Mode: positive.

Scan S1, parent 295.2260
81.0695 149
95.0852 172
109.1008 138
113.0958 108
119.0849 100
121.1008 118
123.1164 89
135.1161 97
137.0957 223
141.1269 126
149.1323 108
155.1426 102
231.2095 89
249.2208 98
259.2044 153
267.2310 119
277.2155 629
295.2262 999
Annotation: C18H31O3+; most likely C18H30O3 as [M+H]+. No structure assigned. Elutes at 9.2 min.
Chance of each structure for C18H30O3 [M+H]+: 0.08 13-(3-oxocyclopenten-1-yl)tridecanoic acid, O=C(O)CCCCCCCCCCCCC1=CC(=O)CC1; 0.04 CCCCCC1=C(CCCCCCCC(=O)O)CCC1=O (in silico); 0.04 8-((1R,5S)-2-oxo-5-pentylcyclopent-3-en-1-yl)octanoic acid, CCCCCC1C=CC(=O)C1CCCCCCCC(=O)O; 0.84 something else

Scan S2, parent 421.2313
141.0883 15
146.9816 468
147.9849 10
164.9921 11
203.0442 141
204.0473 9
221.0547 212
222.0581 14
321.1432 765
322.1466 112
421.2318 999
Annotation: C18H39NaO7P+; most likely C18H39O7P as [M+Na]+. No structure assigned. Elutes at 9.6 min.
Chance of each structure for C18H39O7P [M+Na]+: 0.17 Tri(butoxyethyl)phosphate, CCCCOCCOP(=O)(OCCOCCCC)OCCOCCCC; 0.83 something else

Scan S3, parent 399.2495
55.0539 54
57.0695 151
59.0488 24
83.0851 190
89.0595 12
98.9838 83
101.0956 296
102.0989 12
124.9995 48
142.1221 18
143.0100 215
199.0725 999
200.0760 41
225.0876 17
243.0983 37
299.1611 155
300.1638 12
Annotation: Level 2: Tri(butoxyethyl)phosphate | C18H39O7P | [M+H]+ | CCCCOCCOP(=O)(OCCOCCCC)OCCOCCCC. Belongs to Organic phosphoric acids and derivatives. Elutes at 9.6 min.

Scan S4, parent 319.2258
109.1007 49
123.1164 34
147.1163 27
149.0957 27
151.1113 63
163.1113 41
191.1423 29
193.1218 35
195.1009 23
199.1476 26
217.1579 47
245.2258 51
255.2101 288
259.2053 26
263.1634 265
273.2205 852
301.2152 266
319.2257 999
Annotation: C20H31O3+; most likely C20H30O3 as [M+H]+. No structure assigned. Likely class: Prenol lipids. Elutes at 9.6 min.
Chance of each structure: 0.12 Isosteviol, CC12CCC3C(CCC4C(C)(C(=O)O)CCCC34C)(CC1=O)C2 as [M+H]+; 0.09 Steviol, C=C1CC23CCC4C(C)(C(=O)O)CCCC4(C)C2CCC1(O)C3 as [M+H]+; 0.07 C=C1CCC2C(C)(C(=O)O)CCCC2(C)C1CCC(=CCO)CO as [M+H-H2O]+; 0.05 CC(C)C1=CC2(O)CCC3C(C)(C)CCCC34C(=O)OC24CC1 as [M+H]+; 0.67 something else

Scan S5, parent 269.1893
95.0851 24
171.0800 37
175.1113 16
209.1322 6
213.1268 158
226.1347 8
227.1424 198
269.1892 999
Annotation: Ion formula C19H25O+; adduct and structure open. Elutes at 10.0 min.

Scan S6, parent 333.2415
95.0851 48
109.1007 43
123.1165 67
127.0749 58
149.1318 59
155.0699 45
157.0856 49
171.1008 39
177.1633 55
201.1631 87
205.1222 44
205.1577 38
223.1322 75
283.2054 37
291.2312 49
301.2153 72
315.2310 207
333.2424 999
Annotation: Ion formula C21H33O3+; adduct and structure open. Likely class: Prenol lipids. Elutes at 10.0 min.

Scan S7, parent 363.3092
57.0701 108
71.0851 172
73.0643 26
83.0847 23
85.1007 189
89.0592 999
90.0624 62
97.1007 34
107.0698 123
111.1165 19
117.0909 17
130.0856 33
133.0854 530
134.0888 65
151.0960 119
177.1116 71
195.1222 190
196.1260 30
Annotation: [M+H]+ of C20H42O5. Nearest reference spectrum 3,6,9,12-Tetraoxatetracosan-1-ol, CCCCCCCCCCCCOCCOCCOCCOCCO; the fit is partial, so an isomer is as likely. Chain isomers are possible. Elutes at 10.2 min.

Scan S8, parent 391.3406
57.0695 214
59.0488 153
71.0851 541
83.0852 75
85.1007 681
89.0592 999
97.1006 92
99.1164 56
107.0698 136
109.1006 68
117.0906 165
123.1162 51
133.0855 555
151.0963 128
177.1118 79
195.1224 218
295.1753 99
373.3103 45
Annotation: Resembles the [M+H]+ spectrum of 3,6,9,12-Tetraoxatetracosan-1-ol (CCCCCCCCCCCCOCCOCCOCCOCCO, m/z 363.3105); the precursor differs by +C2H4. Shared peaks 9, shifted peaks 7. Formula C22H46O5, [M+H]+. Treat the relationship as a lead only. Elutes at 10.7 min.

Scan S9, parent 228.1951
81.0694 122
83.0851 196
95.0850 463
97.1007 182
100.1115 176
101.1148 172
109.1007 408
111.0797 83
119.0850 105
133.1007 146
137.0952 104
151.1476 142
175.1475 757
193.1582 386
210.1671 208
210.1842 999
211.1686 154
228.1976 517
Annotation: Ion formula C13H26NO2+; adduct and structure open. Likely class: Fatty Acyls. Elutes at 10.7 min.

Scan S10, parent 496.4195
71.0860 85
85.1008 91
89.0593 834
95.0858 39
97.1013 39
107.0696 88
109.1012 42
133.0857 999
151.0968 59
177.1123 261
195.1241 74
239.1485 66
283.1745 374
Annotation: C26H58NO7+; most likely C26H54O7 as [M+NH4]+. No structure assigned. Elutes at 10.8 min.
Chance of each structure for C26H54O7 [M+NH4]+: 0.30 3,6,9,12,15,18-Hexaoxadotriacontan-1-ol, CCCCCCCCCCCCCCOCCOCCOCCOCCOCCOCCO; 0.07 CCCCCCCCCCCCC(C)OCCOCCOCCOCCOCCOCCO (in silico); 0.63 something else

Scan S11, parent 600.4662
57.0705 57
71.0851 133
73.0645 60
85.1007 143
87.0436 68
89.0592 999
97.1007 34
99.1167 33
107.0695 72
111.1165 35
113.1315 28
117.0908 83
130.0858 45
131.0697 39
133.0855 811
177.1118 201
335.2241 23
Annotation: C30H62O10, seen as [M+NH4]+. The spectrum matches Polidocanol, CCCCCCCCCCCCOCCOCCOCCOCCOCCOCCOCCOCCOCCO (MSI level 2). Chain isomers are possible. Elutes at 10.9 min.

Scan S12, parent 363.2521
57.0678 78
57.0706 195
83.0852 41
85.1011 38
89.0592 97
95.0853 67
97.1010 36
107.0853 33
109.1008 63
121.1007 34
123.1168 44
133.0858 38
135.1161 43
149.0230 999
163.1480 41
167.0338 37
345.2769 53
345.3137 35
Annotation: C22H35O4+; most likely C22H34O4 as [M+H]+. No structure assigned. Elutes at 10.9 min.
Chance of each structure for C22H34O4 [M+H]+: 0.20 Diisoheptyl phthalate, CC(C)CCCCOC(=O)c1ccccc1C(=O)OCCCCC(C)C; 0.20 Diheptyl phthalate, CCCCCCCOC(=O)c1ccccc1C(=O)OCCCCCCC; 0.05 bis(2,4-dimethylpentan-3-yl) benzene-1,2-dicarboxylate, CC(C)C(OC(=O)c1ccccc1C(=O)OC(C(C)C)C(C)C)C(C)C; 0.55 something else

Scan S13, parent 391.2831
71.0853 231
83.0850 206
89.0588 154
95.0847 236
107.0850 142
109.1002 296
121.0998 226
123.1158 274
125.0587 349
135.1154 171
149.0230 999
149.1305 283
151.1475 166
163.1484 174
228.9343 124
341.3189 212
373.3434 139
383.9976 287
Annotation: Ion formula C24H39O4+; adduct and structure open. Elutes at 11.3 min.

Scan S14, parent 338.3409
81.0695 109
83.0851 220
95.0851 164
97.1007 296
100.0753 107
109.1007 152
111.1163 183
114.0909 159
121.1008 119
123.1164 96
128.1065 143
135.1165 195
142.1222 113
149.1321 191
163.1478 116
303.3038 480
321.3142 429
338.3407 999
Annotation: Lipid FA 22:1 amide (C22H43NO, [M+H]+), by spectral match. Elutes at 11.5 min.

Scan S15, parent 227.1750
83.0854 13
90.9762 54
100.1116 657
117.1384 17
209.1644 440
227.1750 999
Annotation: Ion formula C12H23N2O2+; adduct and structure open. Elutes at 11.8 min.

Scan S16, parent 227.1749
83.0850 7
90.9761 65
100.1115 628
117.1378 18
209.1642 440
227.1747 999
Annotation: Ion formula C12H23N2O2+; adduct and structure open. Elutes at 11.9 min.

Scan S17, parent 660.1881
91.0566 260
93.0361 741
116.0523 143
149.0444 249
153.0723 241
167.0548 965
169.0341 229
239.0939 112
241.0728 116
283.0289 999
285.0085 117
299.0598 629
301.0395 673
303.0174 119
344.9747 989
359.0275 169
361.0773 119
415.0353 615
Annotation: Unknown. Elutes at 12.8 min.

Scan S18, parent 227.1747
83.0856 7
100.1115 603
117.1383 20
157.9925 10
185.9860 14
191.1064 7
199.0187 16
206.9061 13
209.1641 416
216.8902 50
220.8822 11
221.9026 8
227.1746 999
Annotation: Ion formula C12H23N2O2+; adduct and structure open. Elutes at 14.1 min.

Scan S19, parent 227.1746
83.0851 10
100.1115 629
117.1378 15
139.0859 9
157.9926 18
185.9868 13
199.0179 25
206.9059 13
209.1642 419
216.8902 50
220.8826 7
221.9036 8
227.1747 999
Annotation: Ion formula C12H23N2O2+; adduct and structure open. Elutes at 14.2 min.

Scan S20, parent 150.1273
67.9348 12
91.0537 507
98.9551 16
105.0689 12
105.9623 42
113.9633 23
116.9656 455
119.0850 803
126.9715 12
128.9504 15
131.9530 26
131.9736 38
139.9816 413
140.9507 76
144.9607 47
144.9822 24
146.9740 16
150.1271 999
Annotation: Ion formula C10H16N+; adduct and structure open. Likely class: Benzene and substituted derivatives. Elutes at 14.3 min.

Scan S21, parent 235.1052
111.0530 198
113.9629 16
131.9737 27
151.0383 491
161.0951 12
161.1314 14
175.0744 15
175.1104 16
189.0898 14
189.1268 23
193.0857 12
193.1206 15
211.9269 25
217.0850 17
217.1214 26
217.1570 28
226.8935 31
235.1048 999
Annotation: Unassigned. Elutes at 14.3 min.

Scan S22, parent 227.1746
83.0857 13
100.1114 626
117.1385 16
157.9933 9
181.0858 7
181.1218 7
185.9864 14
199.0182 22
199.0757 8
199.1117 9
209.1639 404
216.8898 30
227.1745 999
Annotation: Ion formula C12H23N2O2+; adduct and structure open. Elutes at 14.3 min.

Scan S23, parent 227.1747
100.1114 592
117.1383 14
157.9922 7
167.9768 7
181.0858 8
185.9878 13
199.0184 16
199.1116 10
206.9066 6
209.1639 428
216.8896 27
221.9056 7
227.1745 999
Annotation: Ion formula C12H23N2O2+; adduct and structure open. Elutes at 14.4 min.

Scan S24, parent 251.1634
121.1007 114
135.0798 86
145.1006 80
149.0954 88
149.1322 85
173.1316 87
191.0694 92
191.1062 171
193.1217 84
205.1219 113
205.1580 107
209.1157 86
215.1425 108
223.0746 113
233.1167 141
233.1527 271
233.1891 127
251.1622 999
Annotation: C15H23O3+; most likely C15H22O3 as [M+H]+. No structure assigned. Elutes at 14.4 min.

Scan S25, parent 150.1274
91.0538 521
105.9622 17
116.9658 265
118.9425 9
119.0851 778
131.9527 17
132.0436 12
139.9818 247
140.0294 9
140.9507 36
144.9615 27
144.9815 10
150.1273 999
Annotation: Ion formula C10H16N+; adduct and structure open. Likely class: Benzene and substituted derivatives. Elutes at 14.5 min.

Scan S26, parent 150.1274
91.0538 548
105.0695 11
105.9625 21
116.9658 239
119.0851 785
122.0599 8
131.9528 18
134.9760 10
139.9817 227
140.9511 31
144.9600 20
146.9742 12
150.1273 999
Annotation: Ion formula C10H16N+; adduct and structure open. Likely class: Benzene and substituted derivatives. Elutes at 14.5 min.

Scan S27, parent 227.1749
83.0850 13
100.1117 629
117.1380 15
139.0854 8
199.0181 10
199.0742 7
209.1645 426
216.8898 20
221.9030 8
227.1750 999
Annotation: Ion formula C12H23N2O2+; adduct and structure open. Elutes at 14.6 min.

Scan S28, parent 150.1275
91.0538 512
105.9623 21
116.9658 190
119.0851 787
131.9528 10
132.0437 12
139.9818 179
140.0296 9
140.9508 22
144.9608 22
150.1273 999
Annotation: Ion formula C10H16N+; adduct and structure open. Likely class: Benzene and substituted derivatives. Elutes at 14.7 min.

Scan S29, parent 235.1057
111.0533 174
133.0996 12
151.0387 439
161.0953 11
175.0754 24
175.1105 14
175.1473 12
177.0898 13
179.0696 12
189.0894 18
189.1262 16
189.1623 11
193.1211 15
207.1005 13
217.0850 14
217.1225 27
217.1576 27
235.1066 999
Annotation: No confident match or formula. Elutes at 14.7 min.

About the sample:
Source given for the study: environmental samples
Instrument: LTQ Orbitrap Elite
Material: sea spray aerosol on filter
Data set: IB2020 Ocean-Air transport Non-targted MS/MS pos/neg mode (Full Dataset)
